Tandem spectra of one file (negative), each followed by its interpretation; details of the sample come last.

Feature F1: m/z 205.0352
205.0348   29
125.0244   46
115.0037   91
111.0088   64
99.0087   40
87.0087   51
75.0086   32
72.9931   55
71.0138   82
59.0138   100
Ion formula C7H9O7-; adduct and structure open. CE 27.5.
Peaks:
205.0348 precursor
125.0244 C6H5O3-
115.0037 C4H3O4-
111.0088 C5H3O3-
99.0087 C4H3O3-
87.0087 C3H3O3-
75.0086 C2H3O3-
72.9931 C2HO3-
71.0138 C3H3O2-
59.0138 C2H3O2-

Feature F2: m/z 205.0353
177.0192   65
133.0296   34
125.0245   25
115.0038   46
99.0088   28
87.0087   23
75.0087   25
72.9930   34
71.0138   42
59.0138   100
Ion formula C7H9O7-; adduct and structure open. CE 27.5.
Peaks:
125.0245 C6H5O3-
115.0038 C4H3O4-
99.0088 C4H3O3-
87.0087 C3H3O3-
75.0087 C2H3O3-
72.9930 C2HO3-
71.0138 C3H3O2-
59.0138 C2H3O2-

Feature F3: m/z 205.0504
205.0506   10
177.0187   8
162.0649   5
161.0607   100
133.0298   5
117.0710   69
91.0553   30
C11H9O4-; most likely C11H10O4 as [M-H]-. No structure assigned. CE 27.5.
Peaks:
205.0506 precursor
161.0607 C10H9O2-
133.0298 C8H5O2-
117.0710 C9H9-
91.0553 C7H7-

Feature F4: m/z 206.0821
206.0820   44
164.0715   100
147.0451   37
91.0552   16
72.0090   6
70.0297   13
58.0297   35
N-acetylphenylalanine, C11H13NO3, [M-H]-, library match (level 2). SMILES CC(=O)NC(Cc1ccccc1)C(=O)O. Belongs to Organic acids and derivatives / Carboxylic acids and derivatives. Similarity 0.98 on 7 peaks. CE 27.5.
Peaks:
206.0820 precursor
164.0715 C9H10NO2-
147.0451 C9H7O2- (*C(Cc1ccccc1)C(=O)O)
91.0552 C7H7- (*Cc1ccccc1)
72.0090 C2H2NO2-
70.0297 C3H4NO-
58.0297 C2H4NO-

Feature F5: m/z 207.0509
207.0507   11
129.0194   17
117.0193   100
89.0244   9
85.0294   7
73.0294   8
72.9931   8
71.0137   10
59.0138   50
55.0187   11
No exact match. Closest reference: 2,3,4,5-tetrahydroxy-6-oxohexanoic acid, O=CC(O)C(O)C(O)C(O)C(=O)O ([M-H]- 193.0354), shifted by +14.0157 (+CH2). So [M-H]- of C7H12O7. The formula is firmer than the structure. CE 27.5.
Peaks:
207.0507 precursor
129.0194 C5H5O4-
117.0193 C4H5O4-
89.0244 C3H5O3-
85.0294 C4H5O2-
73.0294 C3H5O2-
72.9931 C2HO3-
71.0137 C3H3O2-
59.0138 C2H3O2-
55.0187 C3H3O-

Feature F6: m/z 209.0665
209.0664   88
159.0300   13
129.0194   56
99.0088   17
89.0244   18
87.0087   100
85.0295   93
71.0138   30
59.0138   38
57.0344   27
C7H13O7-; most likely C7H14O7 as [M-H]-. No structure assigned. CE 27.5.
Ranked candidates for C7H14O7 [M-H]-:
12% 2,4,5,6-tetrahydroxy-3-methoxyhexanoic acid, COC(C(O)C(=O)O)C(O)C(O)CO (in silico)
3% COC(CO)C(O)C(O)C(O)C(=O)O (in silico)
85% something else
Peaks:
209.0664 precursor
159.0300 C6H7O5-
129.0194 C5H5O4-
99.0088 C4H3O3-
89.0244 C3H5O3-
87.0087 C3H3O3-
85.0295 C4H5O2-
71.0138 C3H3O2-
59.0138 C2H3O2-
57.0344 C3H5O-

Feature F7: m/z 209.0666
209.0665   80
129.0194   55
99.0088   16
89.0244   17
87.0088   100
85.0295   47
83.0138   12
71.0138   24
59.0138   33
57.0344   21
C7H13O7-; most likely C7H14O7 as [M-H]-. No structure assigned. CE 27.5.
Ranked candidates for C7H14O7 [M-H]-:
12% 2,4,5,6-tetrahydroxy-3-methoxyhexanoic acid, COC(C(O)C(=O)O)C(O)C(O)CO (in silico)
3% COC(CO)C(O)C(O)C(O)C(=O)O (in silico)
85% something else
Peaks:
209.0665 precursor
129.0194 C5H5O4-
99.0088 C4H3O3-
89.0244 C3H5O3-
87.0088 C3H3O3-
85.0295 C4H5O2-
83.0138 C4H3O2-
71.0138 C3H3O2-
59.0138 C2H3O2-
57.0344 C3H5O-

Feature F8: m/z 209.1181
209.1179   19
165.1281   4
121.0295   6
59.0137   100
C12H18O3, seen as [M-H]-. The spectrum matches Jasmonic acid, CCC=CCC1C(=O)CCC1CC(=O)O (MSI level 2). Class: Lipids and lipid-like molecules / Fatty Acyls. CE 27.5.
Peaks:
209.1179 precursor
165.1281 C11H17O-
59.0137 C2H3O2- acetate or sugar cross-ring ion

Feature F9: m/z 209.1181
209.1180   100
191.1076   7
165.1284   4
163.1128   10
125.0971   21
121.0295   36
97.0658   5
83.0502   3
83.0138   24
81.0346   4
Ion formula C12H17O3-; adduct and structure open. CE 27.5.
Peaks:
209.1180 precursor
191.1076 C12H15O2-
165.1284 C11H17O-
163.1128 C11H15O-
125.0971 C8H13O-
121.0295 C7H5O2-
97.0658 C6H9O-
83.0502 C5H7O-
83.0138 C4H3O2-
81.0346 C5H5O-

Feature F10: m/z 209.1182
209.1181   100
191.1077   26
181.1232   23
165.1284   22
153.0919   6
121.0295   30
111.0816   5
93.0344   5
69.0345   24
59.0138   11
Ion formula C12H17O3-; adduct and structure open. CE 27.5.
Peaks:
209.1181 precursor
191.1077 C12H15O2-
181.1232 C11H17O2-
165.1284 C11H17O-
153.0919 C9H13O2-
121.0295 C7H5O2-
111.0816 C7H11O-
93.0344 C6H5O-
69.0345 C4H5O-
59.0138 C2H3O2-

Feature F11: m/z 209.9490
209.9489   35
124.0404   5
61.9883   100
Unassigned. CE 27.5.

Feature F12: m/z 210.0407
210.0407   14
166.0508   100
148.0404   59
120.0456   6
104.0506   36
C9H8NO5-; most likely C9H9NO5 as [M-H]-. No structure assigned. CE 27.5.
Ranked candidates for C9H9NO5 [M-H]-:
7% Betalamic acid, O=CC=C1C=C(C(=O)O)NC(C(=O)O)C1
6% O=C(O)C(=O)C=CC1=CNC(C(=O)O)C1
5% O=CC(C(=O)O)=C1C=CNC(C(=O)O)C1
82% something else
Peaks:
210.0407 precursor
166.0508 C8H8NO3-
148.0404 C8H6NO2-
120.0456 C7H6NO-
104.0506 C7H6N-

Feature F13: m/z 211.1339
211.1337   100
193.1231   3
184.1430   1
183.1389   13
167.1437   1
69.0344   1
Ion formula C12H19O3-; adduct and structure open. Class: Fatty Acyls. CE 27.5.
Peaks:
211.1337 precursor
193.1231 C12H17O2-
183.1389 C11H19O2-
167.1437 C11H19O-
69.0344 C4H5O-

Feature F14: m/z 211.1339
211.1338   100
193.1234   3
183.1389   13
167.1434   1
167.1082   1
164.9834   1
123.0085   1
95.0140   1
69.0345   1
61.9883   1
Ion formula C12H19O3-; adduct and structure open. Class: Fatty Acyls. CE 27.5.
Peaks:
211.1338 precursor
193.1234 C12H17O2-
183.1389 C11H19O2-
167.1082 C10H15O2-
95.0140 C5H3O2-
69.0345 C4H5O-

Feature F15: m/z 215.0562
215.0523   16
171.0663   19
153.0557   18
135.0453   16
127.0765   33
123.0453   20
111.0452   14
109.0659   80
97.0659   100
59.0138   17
C9H11O6-; most likely C9H12O6 as [M-H]-. No structure assigned. CE 27.5.
Peaks:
171.0663 C8H11O4-
153.0557 C8H9O3-
135.0453 C8H7O2-
127.0765 C7H11O2-
123.0453 C7H7O2-
111.0452 C6H7O2-
109.0659 C7H9O-
97.0659 C6H9O-
59.0138 C2H3O2-

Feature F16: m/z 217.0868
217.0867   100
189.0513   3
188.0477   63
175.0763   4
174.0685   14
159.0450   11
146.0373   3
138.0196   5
C13H13O3-; most likely C13H14O3 as [M-H]-. No structure assigned. Class: Benzofurans. CE 27.5.
Peaks:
217.0867 precursor
188.0477 C11H8O3-•
175.0763 C11H11O2-
174.0685 C11H10O2-•
159.0450 C10H7O2-

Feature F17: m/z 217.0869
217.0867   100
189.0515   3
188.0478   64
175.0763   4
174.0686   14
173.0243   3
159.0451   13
C13H13O3-; most likely C13H14O3 as [M-H]-. No structure assigned. Class: Benzofurans. CE 27.5.
Peaks:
217.0867 precursor
188.0478 C11H8O3-•
175.0763 C11H11O2-
174.0686 C11H10O2-•
159.0451 C10H7O2-

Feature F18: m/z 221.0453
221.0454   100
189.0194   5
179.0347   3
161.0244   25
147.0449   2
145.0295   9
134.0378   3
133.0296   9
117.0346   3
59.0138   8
Ion formula C11H9O5-; adduct and structure open. CE 27.5.
Peaks:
221.0454 precursor
179.0347 C9H7O4-
161.0244 C9H5O3-
147.0449 C9H7O2-
145.0295 C9H5O2-
134.0378 C8H6O2-•
133.0296 C8H5O2-
117.0346 C8H5O-
59.0138 C2H3O2-

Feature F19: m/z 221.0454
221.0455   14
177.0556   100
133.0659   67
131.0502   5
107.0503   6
Formula only (level 4): C11H10O5, [M-H]-. CE 27.5.
Peaks:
221.0455 precursor
177.0556 C10H9O3-
133.0659 C9H9O-
131.0502 C9H7O-
107.0503 C7H7O-

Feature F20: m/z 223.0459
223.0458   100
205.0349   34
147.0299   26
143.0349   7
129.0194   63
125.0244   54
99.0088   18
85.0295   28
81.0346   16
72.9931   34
C7H11O8-; most likely C7H12O8 as [M-H]-. No structure assigned. Class: Hydroxy acids and derivatives. CE 27.5.
Ranked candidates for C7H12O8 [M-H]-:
13% 2,3,4,5-tetrahydroxyheptanedioic acid, O=C(O)CC(O)C(O)C(O)C(O)C(=O)O
12% 2,3,4,6-tetrahydroxyheptanedioic acid, O=C(O)C(O)CC(O)C(O)C(O)C(=O)O (in silico)
5% 3-(1,2-dihydroxyethyl)-2,4-dihydroxypentanedioic acid, O=C(O)C(O)C(C(O)CO)C(O)C(=O)O
4% 2,3,4,5-tetrahydroxy-5-(3-hydroxyoxiran-2-yl)pentanoic acid, O=C(O)C(O)C(O)C(O)C(O)C1OC1O
66% something else
Peaks:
223.0458 precursor
205.0349 C7H9O7-
147.0299 C5H7O5-
143.0349 C6H7O4-
129.0194 C5H5O4-
125.0244 C6H5O3-
99.0088 C4H3O3-
85.0295 C4H5O2-
81.0346 C5H5O-
72.9931 C2HO3-
